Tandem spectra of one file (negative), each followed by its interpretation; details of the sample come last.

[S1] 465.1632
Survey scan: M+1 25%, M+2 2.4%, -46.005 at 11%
strong (>30%): 465.1583 [C20H25N4O9- (precursor)] 447.1518 [C20H23N4O8- (loss of H2O)] 244.0617 [C13H10NO4-] 202.0840 [C7H12N3O4-] 184.0730 [C7H10N3O3-] 167.0466 [C7H7N2O3-] 109.0168 [C5H3NO2-•]
medium (5-30%): 300.0850 [C13H16O8-•] 185.0575 [C7H9N2O4-] 166.0623 [C7H8N3O2-]
Interpretation: Ion formula probably C20H25N4O9-. Observed at 5.3 min. CE 30.

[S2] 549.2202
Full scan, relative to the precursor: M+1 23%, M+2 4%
strong (>30%): 549.2195 [C24H37O14- (precursor)]
medium (5-30%): 221.0671 [C8H13O7-] 113.0245 [C5H5O3-] 101.0244 [C4H5O3-] 89.0245 [C3H5O3-] 71.0139 [C3H3O2-] 61.0272 59.0140 [C2H3O2-]
weak (<5%): 179.0564 [C6H11O6-] 163.1134 [C11H15O-]
Interpretation: Likely formula C24H38O14 ([M-H]-, ion C24H37O14-). Observed at 5.4 min. CE 30.
Structure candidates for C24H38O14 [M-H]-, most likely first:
- O=C(O)CC1CCC(=O)C1CC=CCCOC1OC(CO)C(O)C(O)C1OC1OC(CO)C(O)C(O)C1O (in silico) 10%
- CC=CC(CC1C(=O)CCC1CC(=O)O)OC1OC(CO)C(OC2OC(CO)C(O)C(O)C2O)C(O)C1O 5%
- none of these 85%

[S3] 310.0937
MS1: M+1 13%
strong (>30%): 310.0934 [C14H16NO7- (precursor)] 195.0663 [C10H11O4-] 194.0822 [C10H12NO3-] 88.0404 [C3H6NO2-]
medium (5-30%): 266.1028 [C13H16NO5- (loss of CO2)] 180.0665 [C9H10NO3-] 179.0590 [C9H9NO3-•] 135.0452 [C8H7O2-] 115.0037 [C4H3O4-] 71.0137 [C3H3O2-]
Interpretation: Likely formula C14H17NO7 ([M-H]-, ion C14H16NO7-). Observed at 5.5 min. CE 30.
Structure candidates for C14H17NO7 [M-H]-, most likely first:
- COc1ccc(CCC(=O)NC(CC(=O)O)C(=O)O)cc1O (in silico) 10%
- COc1cc(CCC(=O)NC(CC(=O)O)C(=O)O)ccc1O (in silico) 5%
- none of these 85%

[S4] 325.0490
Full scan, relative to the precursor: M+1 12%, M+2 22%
strong (>30%): 289.0719 [C15H13O6- (loss of HCl)] 163.0401 [C9H7O3-]
medium (5-30%): 245.0815 [C14H13O4- (loss of CHClO2)] 205.0504 [C11H9O4-] 203.0720 [C12H11O3-] 179.0353 [C9H7O4-] 151.0400 [C8H7O3-] 125.0246 [C6H5O3-] 119.0501 [C8H7O-] 109.0295 [C6H5O2-]
Interpretation: Likely formula C15H14O6 ([M+Cl]-, ion C15H14ClO6-). Observed at 5.3 min. CE 30.
Structure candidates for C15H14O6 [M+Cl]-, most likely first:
- epicatechin, Oc1cc(O)c2c(c1)OC(c1ccc(O)c(O)c1)C(O)C2 9%
- Oc1cc(O)c(CC2OC2c2ccc(O)c(O)c2)c(O)c1 5%
- none of these 86%

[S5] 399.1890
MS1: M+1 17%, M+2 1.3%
strong (>30%): 399.1885 [C17H27N4O7- (precursor)] 381.1781 [C17H25N4O6- (loss of H2O)] 364.1519 [C17H22N3O6- (loss of H2O + NH3)] 227.1403 [C11H19N2O3-]
medium (5-30%): 284.1603 216.9814 193.0143 [C9H5O5-] 153.0670 [C7H9N2O2-] 137.0244 [C7H5O3-] 114.0559 [C5H8NO2-]
Interpretation: Likely formula C17H28N4O7 ([M-H]-, ion C17H27N4O7-). Class: Polypeptides. Observed at 5.5 min. CE 30.
Structure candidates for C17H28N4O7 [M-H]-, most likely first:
- CCC(C)C(NC(=O)C1CCCN1C(=O)CNC(=O)C(N)CC(=O)O)C(=O)O (in silico) 6%
- CC(C)CC(NC(=O)C1CCCN1C(=O)CNC(=O)C(N)CC(=O)O)C(=O)O (in silico) 6%
- none of these 88%

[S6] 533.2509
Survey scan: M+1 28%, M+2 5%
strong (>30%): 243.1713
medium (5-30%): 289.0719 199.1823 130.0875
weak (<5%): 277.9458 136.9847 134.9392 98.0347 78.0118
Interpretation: No annotation. Observed at 5.3 min. CE 30.

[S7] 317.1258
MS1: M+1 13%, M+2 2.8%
strong (>30%): 317.1256 [C15H17N4O4- (precursor)] 203.0827 [C11H11N2O2-] 113.0357 [C4H5N2O2-]
medium (5-30%): 300.1001 [C15H14N3O4- (loss of NH3)] 214.0988 [C12H12N3O-] 154.0148 [C6H4NO4-] 116.0505 [C8H6N-] 98.0245 [C4H4NO2-] 74.0248 [C2H4NO2-] 71.0252 [C2H3N2O-]
Interpretation: Composition C15H17N4O4-; not identified further. Class: Carboxylic acids and derivatives. Observed at 5.3 min. CE 30.

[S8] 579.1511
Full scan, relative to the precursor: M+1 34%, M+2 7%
strong (>30%): 289.0719 [C15H13O6-]
medium (5-30%): 245.0821 [C14H13O4-] 205.0510 [C11H9O4-] 203.0712 [C12H11O3-] 151.0399 [C8H7O3-] 137.0242 [C7H5O3-] 125.0243 [C6H5O3-] 109.0296 [C6H5O2-]
weak (<5%): 290.0760 179.0344 [C9H7O4-]
Interpretation: Composition C30H27O12-; not identified further. Observed at 5.3 min. CE 30.

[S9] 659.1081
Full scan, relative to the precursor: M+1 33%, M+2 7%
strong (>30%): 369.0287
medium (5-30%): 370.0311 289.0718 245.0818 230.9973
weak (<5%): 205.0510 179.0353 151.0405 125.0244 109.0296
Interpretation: No annotation. Observed at 5.2 min. CE 30.

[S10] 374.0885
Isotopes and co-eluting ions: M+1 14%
strong (>30%): 289.0717 [C15H13O6- (loss of C3H3NO2)] 84.0091 [C3H2NO2-]
medium (5-30%): 245.0819 [C14H13O4-] 203.0717 [C12H11O3-] 125.0244 [C6H5O3-]
weak (<5%): 362.2301 358.8846 290.0756 179.0345 [C9H7O4-] 123.0456 [C7H7O2-]
Interpretation: Ion formula probably C18H16NO8-. Observed at 5.3 min. CE 30.

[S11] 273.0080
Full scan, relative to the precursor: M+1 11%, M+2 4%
strong (>30%): 193.0506 [C10H9O4- (loss of SO3)]
medium (5-30%): 273.0075 [C10H9O7S- (precursor)] 178.0271 [C9H6O4-•] 149.0607 [C9H9O2-] 134.0374 [C8H6O2-•] 96.9601 [HO4S-]
weak (<5%): 194.0545 79.9574
Interpretation: Likely formula C10H10O7S ([M-H]-, ion C10H9O7S-). Class: Cinnamic acids and derivatives. Observed at 5.5 min. CE 30.
Structure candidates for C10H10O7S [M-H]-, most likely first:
- ferulic acid 4-sulfate, COc1cc(C=CC(=O)O)ccc1OS(=O)(=O)O 48%
- Isoferulic acid 3-sulfate, COc1ccc(C=CC(=O)O)cc1OS(=O)(=O)O 9%
- none of these 43%

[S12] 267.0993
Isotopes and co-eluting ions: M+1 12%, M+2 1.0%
strong (>30%): 223.1090 [C11H15N2O3- (loss of CO2)] 94.0299 [C5H4NO-]
medium (5-30%): 267.0995 [C12H15N2O5- (precursor)] 145.0622 [C5H9N2O3-] 128.0718 [C6H10NO2-]
weak (<5%): 224.1127 95.0330 73.0294
Interpretation: Likely formula C12H16N2O5 ([M-H]-, ion C12H15N2O5-). Observed at 5.3 min. CE 30.
Structure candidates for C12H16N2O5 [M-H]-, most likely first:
- NC(CCCCn1cc(C(=O)O)ccc1=O)C(=O)O 18%
- NC(CCCCn1c(C=O)ccc1C(=O)O)C(=O)O (in silico) 15%
- none of these 67%

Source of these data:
Mass spectrometer: Thermo Scientific Q Exactive Plus
